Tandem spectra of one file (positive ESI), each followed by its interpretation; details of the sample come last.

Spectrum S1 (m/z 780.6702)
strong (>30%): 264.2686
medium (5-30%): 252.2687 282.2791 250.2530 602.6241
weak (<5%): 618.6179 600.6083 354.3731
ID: The ion is C47H90NO7+. Class: Sphingolipids. Eluted at 1438 s.
Fragment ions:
m/z 250.2530 C17H32N+
m/z 252.2687 C17H34N+
m/z 264.2686 C18H34N+
m/z 282.2791 C18H36NO+
m/z 602.6241 C41H80NO+ (loss of C6H10O6)

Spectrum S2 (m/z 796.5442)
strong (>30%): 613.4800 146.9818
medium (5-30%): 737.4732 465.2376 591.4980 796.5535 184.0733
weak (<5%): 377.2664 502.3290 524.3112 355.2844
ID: [M+Na]+ of PC 34:2;O, C42H80NO9P. Eluted at 1002 s.
Fragment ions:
m/z 146.9818 C2H5NaO4P+
m/z 377.2664 C21H38NaO4+
m/z 465.2376 C23H39NaO6P+
m/z 737.4732 C39H71NaO9P+ (loss of C3H9N)
m/z 796.5535 C42H80NNaO9P+ (precursor)

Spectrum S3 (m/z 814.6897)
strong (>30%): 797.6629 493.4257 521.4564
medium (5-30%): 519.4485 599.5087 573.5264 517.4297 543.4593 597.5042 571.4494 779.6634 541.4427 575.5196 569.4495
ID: The ion is C51H92NO6+. Eluted at 1552 s.
Fragment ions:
m/z 493.4257 C31H57O4+
m/z 521.4564 C33H61O4+
m/z 543.4593 C32H63O6+
m/z 797.6629 C51H89O6+ (loss of NH3)

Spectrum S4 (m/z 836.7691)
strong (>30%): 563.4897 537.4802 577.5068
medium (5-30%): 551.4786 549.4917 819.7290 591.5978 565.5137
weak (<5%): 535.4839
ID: The ion is C52H102NO6+. Eluted at 1673 s.
Fragment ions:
m/z 563.4897 C35H65NO4+•
m/z 577.5068 C36H67NO4+•

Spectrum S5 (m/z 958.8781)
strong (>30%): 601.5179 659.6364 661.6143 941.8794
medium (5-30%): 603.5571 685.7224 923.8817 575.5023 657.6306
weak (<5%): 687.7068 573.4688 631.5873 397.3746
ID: The ion is C61H116NO6+. Class: Glycerolipids. Eluted at 1760 s.
Fragment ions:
m/z 575.5023 C37H67O4+
m/z 601.5179 C39H69O4+
m/z 603.5571 C36H75O6+
m/z 661.6143 C43H81O4+
m/z 685.7224 C48H93O+
m/z 941.8794 C61H115NO5+•

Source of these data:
Instrument: LTQ Velos ETD
Run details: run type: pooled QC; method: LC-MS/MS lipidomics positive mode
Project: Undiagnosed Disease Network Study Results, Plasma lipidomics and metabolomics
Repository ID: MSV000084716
